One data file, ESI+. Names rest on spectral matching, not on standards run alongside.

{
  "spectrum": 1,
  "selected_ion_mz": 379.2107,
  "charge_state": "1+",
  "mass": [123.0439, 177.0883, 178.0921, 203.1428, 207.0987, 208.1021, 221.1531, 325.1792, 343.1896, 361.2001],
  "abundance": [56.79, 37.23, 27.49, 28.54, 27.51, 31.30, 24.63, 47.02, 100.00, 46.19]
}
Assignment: The ion is C21H31O6+. Confidence 1.00. Elutes at 259 s.
Annotated peaks: 361.2001 C21H29O5+ (loss of H2O); 343.1896 C21H27O4+ (loss of 2 H2O); 325.1792 C21H25O3+ (loss of 3 H2O); 221.1531 C14H21O2+ (loss of C7H10O4); 203.1428 C14H19O+ (loss of C7H12O5); 123.0439 C7H7O2+

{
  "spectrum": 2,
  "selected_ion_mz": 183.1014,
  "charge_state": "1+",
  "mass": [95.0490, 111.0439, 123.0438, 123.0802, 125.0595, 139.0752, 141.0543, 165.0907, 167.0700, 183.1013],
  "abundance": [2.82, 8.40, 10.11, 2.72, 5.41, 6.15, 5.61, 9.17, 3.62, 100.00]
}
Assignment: The ion is C10H15O3+. Confidence 1.00. Elutes at 263 s.
Annotated peaks: 183.1013 C10H15O3+ precursor; 167.0700 C9H11O3+ (loss of CH4); 165.0907 C10H13O2+ (loss of H2O); 141.0543 C7H9O3+ (loss of C3H6); 139.0752 C8H11O2+ (loss of C2H4O); 125.0595 C7H9O2+ (loss of C3H6O); 123.0802 C8H11O+ (loss of C2H4O2); 123.0438 C7H7O2+ (loss of C3H8O); 111.0439 C6H7O2+ (loss of C4H8O); 95.0490 C6H7O+ (loss of C4H8O2)

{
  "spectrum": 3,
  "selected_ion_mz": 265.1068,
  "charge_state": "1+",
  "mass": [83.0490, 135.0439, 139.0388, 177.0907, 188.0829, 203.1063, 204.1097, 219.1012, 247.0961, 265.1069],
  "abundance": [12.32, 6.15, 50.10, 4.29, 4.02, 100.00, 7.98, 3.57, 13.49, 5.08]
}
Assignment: The ion is C14H17O5+. Confidence 1.00. Elutes at 253 s.
Annotated peaks: 265.1069 C14H17O5+ precursor; 247.0961 C14H15O4+ (loss of H2O); 203.1063 C13H15O2+ (loss of CH2O3); 177.0907 C11H13O2+ (loss of C3H4O3); 139.0388 C7H7O3+ (loss of C7H10O2); 135.0439 C8H7O2+ (loss of C6H10O3); 83.0490 C5H7O+ (loss of C9H10O4)

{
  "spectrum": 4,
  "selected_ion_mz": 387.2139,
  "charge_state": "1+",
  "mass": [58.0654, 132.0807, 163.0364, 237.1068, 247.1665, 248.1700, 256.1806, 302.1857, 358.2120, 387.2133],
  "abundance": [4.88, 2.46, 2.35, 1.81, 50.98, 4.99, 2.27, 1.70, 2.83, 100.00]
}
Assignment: Likely formula C21H32O5 ([M+Na]+, ion C21H32NaO5+). Confidence 0.91. Elutes at 276 s.
Annotated peaks: 387.2133 C21H32NaO5+ precursor; 247.1665 C14H24NaO2+ (loss of C7H8O3); 163.0364 C7H8NaO3+
Possible structures for C21H32O5 [M+Na]+ (probability): 20% Talarolutin B, CC1CC(=O)C2=C(O1)OC1(C)CCC3C(C)(C)C(O)CC(O)C3(C)C1C2; 11% Tricycloalternarene 6a, CC(CCC(O)C(C)(C)O)C1=CCC2(C)OC3=C(CC12)C(=O)CCC3O; 11% Tricycloalternarene E, CC(CO)CCCC(C)C1=CCC2(C)OC3=C(CC12O)C(=O)C(O)CC3; 8% Tricycloalternarene 6b, CC(CCC(O)C(C)(C)O)C1=CCC2(C)OC3=C(CC12)C(=O)C(O)CC3; 50% none of these

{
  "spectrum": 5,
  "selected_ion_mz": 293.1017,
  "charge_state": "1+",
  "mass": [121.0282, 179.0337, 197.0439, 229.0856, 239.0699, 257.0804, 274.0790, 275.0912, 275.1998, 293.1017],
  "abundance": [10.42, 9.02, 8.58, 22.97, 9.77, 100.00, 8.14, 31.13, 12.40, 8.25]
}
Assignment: Level 3: C15H16O6 | [M+H]+ | Altenuene or isomer | O1C(=O)c2c(O)cc(OC)cc2C2=CC(O)C(O)CC12C. Belongs to Organoheterocyclic compounds > Benzopyrans. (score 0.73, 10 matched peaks). Elutes at 258 s.
Annotated peaks: 293.1017 C15H17O6+ precursor; 275.0912 C15H15O5+ (loss of H2O); 257.0804 C15H13O4+ (loss of 2 H2O); 239.0699 C15H11O3+ (loss of 3 H2O); 229.0856 C14H13O3+ (loss of CH2O2 + H2O)

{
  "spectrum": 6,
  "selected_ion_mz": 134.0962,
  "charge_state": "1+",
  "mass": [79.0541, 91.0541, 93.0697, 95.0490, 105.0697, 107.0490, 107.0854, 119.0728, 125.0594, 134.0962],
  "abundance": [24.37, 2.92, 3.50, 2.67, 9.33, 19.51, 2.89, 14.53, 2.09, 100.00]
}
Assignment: The ion is C9H12N+. Possibly formed in the source. Confidence 1.00. Elutes at 265 s.
Annotated peaks: 134.0962 C9H12N+ precursor; 119.0728 C8H9N+•; 107.0854 C8H11+ (loss of HCN); 105.0697 C8H9+ (loss of CH3N); 93.0697 C7H9+ (loss of C2H3N); 91.0541 C7H7+ (loss of C2H5N); 79.0541 C6H7+ (loss of C3H5N)

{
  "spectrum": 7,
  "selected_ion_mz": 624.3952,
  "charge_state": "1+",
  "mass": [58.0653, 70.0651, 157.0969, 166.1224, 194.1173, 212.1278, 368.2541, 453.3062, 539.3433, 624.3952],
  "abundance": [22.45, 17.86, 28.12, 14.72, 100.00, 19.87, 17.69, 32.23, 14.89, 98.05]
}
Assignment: Likely formula C31H53N5O8 ([M+H]+, ion C31H54N5O8+). Likely class: Peptidomimetics. Confidence 0.99. Elutes at 267 s.
Annotated peaks: 624.3952 C31H54N5O8+ precursor; 539.3433 C27H47N4O7+ (loss of C4H7NO); 453.3062 C23H41N4O5+ (loss of C8H13NO3); 368.2541 C19H34N3O4+; 212.1278 C11H18NO3+; 194.1173 C11H16NO2+; 166.1224 C10H16NO+; 157.0969 C7H13N2O2+; 70.0651 C4H8N+; 58.0653 C3H8N+

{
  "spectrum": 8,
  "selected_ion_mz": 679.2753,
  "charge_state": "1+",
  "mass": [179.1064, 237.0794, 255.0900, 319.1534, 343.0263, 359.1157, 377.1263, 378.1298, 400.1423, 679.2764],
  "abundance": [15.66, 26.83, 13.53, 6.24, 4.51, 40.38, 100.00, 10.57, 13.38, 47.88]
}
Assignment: No confident match or formula. Elutes at 270 s.

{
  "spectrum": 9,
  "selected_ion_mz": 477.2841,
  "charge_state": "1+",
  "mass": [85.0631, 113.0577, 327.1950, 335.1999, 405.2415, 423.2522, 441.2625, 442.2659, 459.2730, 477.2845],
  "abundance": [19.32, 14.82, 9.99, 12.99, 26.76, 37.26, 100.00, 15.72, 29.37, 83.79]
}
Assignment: The ion is C27H41O7+. Confidence 1.00. Elutes at 252 s.
Annotated peaks: 477.2845 C27H41O7+ precursor; 459.2730 C27H39O6+ (loss of H2O); 441.2625 C27H37O5+ (loss of 2 H2O); 423.2522 C27H35O4+ (loss of 3 H2O); 405.2415 C27H33O3+ (loss of H8O4); 327.1950 C21H27O3+ (loss of C6H14O4)

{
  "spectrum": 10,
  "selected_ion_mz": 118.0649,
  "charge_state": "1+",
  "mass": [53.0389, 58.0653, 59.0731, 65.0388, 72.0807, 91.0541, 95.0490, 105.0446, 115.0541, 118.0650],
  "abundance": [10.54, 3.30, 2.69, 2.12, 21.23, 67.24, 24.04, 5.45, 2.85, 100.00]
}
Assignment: The ion is C8H8N+. Confidence 1.00. Elutes at 265 s.
Annotated peaks: 118.0650 C8H8N+ precursor; 91.0541 C7H7+ (loss of HCN); 53.0389 C4H5+ (loss of C4H3N)

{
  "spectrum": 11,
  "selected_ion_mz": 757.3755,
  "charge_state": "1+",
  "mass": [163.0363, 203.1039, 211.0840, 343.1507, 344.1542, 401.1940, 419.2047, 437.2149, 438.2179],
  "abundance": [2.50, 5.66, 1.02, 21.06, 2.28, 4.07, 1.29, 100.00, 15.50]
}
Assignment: Unassigned. Elutes at 273 s.

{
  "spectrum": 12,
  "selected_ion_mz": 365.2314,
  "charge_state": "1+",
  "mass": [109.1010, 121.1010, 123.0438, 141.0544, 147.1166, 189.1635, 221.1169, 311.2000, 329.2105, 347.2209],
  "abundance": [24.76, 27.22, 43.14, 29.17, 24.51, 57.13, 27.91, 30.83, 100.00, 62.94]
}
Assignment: The ion is C21H33O5+. Confidence 1.00. Elutes at 272 s.
Annotated peaks: 347.2209 C21H31O4+ (loss of H2O); 329.2105 C21H29O3+ (loss of 2 H2O); 311.2000 C21H27O2+ (loss of 3 H2O); 221.1169 C13H17O3+ (loss of C8H16O2); 189.1635 C14H21+ (loss of C7H12O5); 147.1166 C11H15+; 141.0544 C7H9O3+; 123.0438 C7H7O2+; 121.1010 C9H13+; 109.1010 C8H13+

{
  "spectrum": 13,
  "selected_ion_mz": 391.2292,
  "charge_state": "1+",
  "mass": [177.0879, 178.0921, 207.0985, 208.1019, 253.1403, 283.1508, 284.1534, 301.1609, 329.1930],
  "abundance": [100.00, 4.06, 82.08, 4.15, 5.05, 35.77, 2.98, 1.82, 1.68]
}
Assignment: C15H30N6O6, seen as [M+H]+. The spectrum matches Hexa(methoxymethyl)melamine, COCN(COC)c1nc(N(COC)COC)nc(N(COC)COC)n1 (MSI level 2). A positional isomer or stereoisomer could give the same spectrum. Class: Organic nitrogen compounds / Organonitrogen compounds. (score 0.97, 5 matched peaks). Elutes at 260 s.
Annotated peaks: 329.1930 C13H25N6O4+ (loss of C2H6O2); 301.1609 C11H21N6O4+ (loss of C4H10O2); 207.0985 C8H11N6O+ (loss of C7H20O5); 177.0879 C7H9N6+

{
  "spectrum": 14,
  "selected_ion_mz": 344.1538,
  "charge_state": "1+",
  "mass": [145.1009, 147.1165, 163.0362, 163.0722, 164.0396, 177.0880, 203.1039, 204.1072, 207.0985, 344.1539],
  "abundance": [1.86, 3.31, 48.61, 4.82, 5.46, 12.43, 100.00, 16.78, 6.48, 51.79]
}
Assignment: Unknown. Elutes at 270 s.

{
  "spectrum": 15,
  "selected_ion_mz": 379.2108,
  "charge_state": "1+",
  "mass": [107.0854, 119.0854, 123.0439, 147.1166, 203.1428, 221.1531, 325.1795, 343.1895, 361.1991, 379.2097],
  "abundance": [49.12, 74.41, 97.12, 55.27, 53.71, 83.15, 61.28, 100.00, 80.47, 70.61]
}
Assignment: The ion is C21H31O6+. Confidence 1.00. Elutes at 270 s.
Annotated peaks: 379.2097 C21H31O6+ precursor; 361.1991 C21H29O5+ (loss of H2O); 343.1895 C21H27O4+ (loss of 2 H2O); 325.1795 C21H25O3+ (loss of 3 H2O); 221.1531 C14H21O2+ (loss of C7H10O4); 203.1428 C14H19O+ (loss of C7H12O5); 147.1166 C11H15+; 123.0439 C7H7O2+; 119.0854 C9H11+; 107.0854 C8H11+

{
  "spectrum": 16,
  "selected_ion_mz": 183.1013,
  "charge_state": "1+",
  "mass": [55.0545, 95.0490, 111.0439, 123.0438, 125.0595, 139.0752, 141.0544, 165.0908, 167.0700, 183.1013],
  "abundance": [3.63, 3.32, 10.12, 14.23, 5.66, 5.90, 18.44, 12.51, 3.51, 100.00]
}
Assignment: Likely formula C10H14O3 ([M+H]+, ion C10H15O3+). Confidence 0.92. Elutes at 274 s.
Annotated peaks: 183.1013 C10H15O3+ precursor; 167.0700 C9H11O3+ (loss of CH4); 165.0908 C10H13O2+ (loss of H2O); 141.0544 C7H9O3+ (loss of C3H6); 139.0752 C8H11O2+ (loss of C2H4O); 125.0595 C7H9O2+ (loss of C3H6O); 123.0438 C7H7O2+ (loss of C3H8O); 111.0439 C6H7O2+ (loss of C4H8O); 95.0490 C6H7O+ (loss of C4H8O2); 55.0545 C4H7+ (loss of C6H8O3)

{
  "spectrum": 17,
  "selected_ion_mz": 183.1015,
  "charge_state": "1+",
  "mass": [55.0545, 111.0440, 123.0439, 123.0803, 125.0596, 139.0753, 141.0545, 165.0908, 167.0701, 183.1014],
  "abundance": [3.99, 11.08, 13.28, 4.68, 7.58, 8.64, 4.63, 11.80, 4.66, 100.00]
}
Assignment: The ion is C10H15O3+. Confidence 1.00. Elutes at 253 s.
Annotated peaks: 183.1014 C10H15O3+ precursor; 167.0701 C9H11O3+ (loss of CH4); 165.0908 C10H13O2+ (loss of H2O); 141.0545 C7H9O3+ (loss of C3H6); 139.0753 C8H11O2+ (loss of C2H4O); 125.0596 C7H9O2+ (loss of C3H6O); 123.0803 C8H11O+ (loss of C2H4O2); 123.0439 C7H7O2+ (loss of C3H8O); 111.0440 C6H7O2+ (loss of C4H8O); 55.0545 C4H7+ (loss of C6H8O3)

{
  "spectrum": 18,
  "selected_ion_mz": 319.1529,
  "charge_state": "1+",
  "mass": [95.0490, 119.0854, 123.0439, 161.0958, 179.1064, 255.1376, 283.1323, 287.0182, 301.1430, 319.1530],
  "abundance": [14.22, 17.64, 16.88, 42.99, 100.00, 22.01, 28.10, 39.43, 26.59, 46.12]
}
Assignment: The ion is C18H23O5+. Confidence 0.99. Elutes at 274 s.
Annotated peaks: 319.1530 C18H23O5+ precursor; 301.1430 C18H21O4+ (loss of H2O); 283.1323 C18H19O3+ (loss of 2 H2O); 255.1376 C17H19O2+ (loss of CH2O2 + H2O); 179.1064 C11H15O2+ (loss of C7H8O3); 161.0958 C11H13O+ (loss of C7H10O4); 123.0439 C7H7O2+ (loss of C11H16O3); 119.0854 C9H11+; 95.0490 C6H7O+

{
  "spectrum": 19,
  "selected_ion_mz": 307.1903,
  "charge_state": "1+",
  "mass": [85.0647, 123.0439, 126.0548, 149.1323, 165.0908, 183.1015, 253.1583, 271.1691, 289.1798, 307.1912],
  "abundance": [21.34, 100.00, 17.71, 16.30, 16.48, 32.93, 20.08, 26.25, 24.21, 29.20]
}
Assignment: Level 4: C18H27O4+. Elutes at 270 s.
Annotated peaks: 307.1912 C18H27O4+ precursor; 289.1798 C18H25O3+ (loss of H2O); 271.1691 C18H23O2+ (loss of 2 H2O); 253.1583 C18H21O+ (loss of 3 H2O); 183.1015 C10H15O3+ (loss of C8H12O); 165.0908 C10H13O2+ (loss of C8H14O2); 149.1323 C11H17+ (loss of C7H10O4); 123.0439 C7H7O2+ (loss of C11H20O2); 85.0647 C5H9O+

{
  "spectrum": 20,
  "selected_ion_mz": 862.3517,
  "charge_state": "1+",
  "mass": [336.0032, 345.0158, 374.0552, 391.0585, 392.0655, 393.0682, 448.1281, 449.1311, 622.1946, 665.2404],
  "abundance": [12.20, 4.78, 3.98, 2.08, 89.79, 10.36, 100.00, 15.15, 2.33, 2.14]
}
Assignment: Unknown. Elutes at 273 s.

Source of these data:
Acquired on: Q Exactive
This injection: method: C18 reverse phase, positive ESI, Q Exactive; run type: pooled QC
Data set: Chemical and Genetic Fungal Diversity
